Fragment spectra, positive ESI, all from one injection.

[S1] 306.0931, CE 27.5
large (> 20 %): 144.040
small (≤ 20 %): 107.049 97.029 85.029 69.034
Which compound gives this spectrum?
Likely formula C10H15N3O8 ([M+H]+, ion C10H16N3O8+). (p = 0.98).
Ranked candidates for C10H15N3O8 [M+H]+: Convicine, Nc1[nH]c(=O)[nH]c(=O)c1OC1OC(CO)C(O)C(O)C1O 0.13; something else 0.87
Peak formulas, by exact mass: 144.040 = C4H6N3O3+; 107.049 = C7H7O+; 97.029 = C5H5O2+; 85.029 = C4H5O2+; 69.034 = C4H5O+

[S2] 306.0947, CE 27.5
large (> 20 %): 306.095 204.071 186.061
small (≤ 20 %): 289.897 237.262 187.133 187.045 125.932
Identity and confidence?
No annotation.

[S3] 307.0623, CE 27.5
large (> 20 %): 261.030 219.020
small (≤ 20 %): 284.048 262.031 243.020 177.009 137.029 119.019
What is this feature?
Unassigned.

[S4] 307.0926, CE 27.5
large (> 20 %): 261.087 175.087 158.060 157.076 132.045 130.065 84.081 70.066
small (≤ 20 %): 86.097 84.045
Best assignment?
Likely formula C14H14N2O6 ([M+H]+, ion C14H15N2O6+). (p = 0.74).
Peak formulas, by exact mass: 261.087 = C13H13N2O4+ (CH2O2 lost); 175.087 = C10H11N2O+; 158.060 = C10H8NO+; 157.076 = C10H9N2+; 132.045 = C8H6NO+; 130.065 = C9H8N+; 84.081 = C5H10N+; 84.045 = C4H6NO+; 70.066 = C4H8N+

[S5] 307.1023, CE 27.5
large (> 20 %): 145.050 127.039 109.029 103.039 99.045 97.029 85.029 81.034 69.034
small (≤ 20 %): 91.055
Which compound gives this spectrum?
The ion is C12H19O9+. (p = 1.00).
Peak formulas, by exact mass: 145.050 = C6H9O4+; 127.039 = C6H7O3+; 109.029 = C6H5O2+; 103.039 = C4H7O3+; 99.045 = C5H7O2+; 97.029 = C5H5O2+; 91.055 = C7H7+; 85.029 = C4H5O2+; 81.034 = C5H5O+; 69.034 = C4H5O+

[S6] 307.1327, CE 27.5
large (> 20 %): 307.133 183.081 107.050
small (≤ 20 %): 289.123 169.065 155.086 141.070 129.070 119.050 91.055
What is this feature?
The ion is C20H19O3+. (p = 0.99).
Peak formulas, by exact mass: 307.133 = C20H19O3+ (precursor); 289.123 = C20H17O2+ (H2O lost); 183.081 = C13H11O+; 169.065 = C12H9O+; 155.086 = C12H11+; 141.070 = C11H9+; 129.070 = C10H9+; 119.050 = C8H7O+; 107.050 = C7H7O+; 91.055 = C7H7+

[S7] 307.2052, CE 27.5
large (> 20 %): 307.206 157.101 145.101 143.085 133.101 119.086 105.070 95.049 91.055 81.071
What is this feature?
Best ion formula, uncertain: C22H27O+. (p = 0.81).
Peak formulas, by exact mass: 307.206 = C22H27O+ (precursor); 157.101 = C12H13+; 145.101 = C11H13+; 143.085 = C11H11+; 133.101 = C10H13+; 119.086 = C9H11+; 105.070 = C8H9+; 95.049 = C6H7O+; 91.055 = C7H7+; 81.071 = C6H9+

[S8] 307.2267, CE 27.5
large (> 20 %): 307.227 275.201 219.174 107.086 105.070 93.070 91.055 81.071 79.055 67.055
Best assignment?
The ion is C19H31O3+. (p = 1.00).
Peak formulas, by exact mass: 307.227 = C19H31O3+ (precursor); 275.201 = C18H27O2+ (CH4O lost); 219.174 = C15H23O+ (C4H8O2 lost); 107.086 = C8H11+; 105.070 = C8H9+; 93.070 = C7H9+; 91.055 = C7H7+; 81.071 = C6H9+; 79.055 = C6H7+; 67.055 = C5H7+

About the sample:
Source given for the study: Cucurbita moschata
Instrument: Q Exactive
Study: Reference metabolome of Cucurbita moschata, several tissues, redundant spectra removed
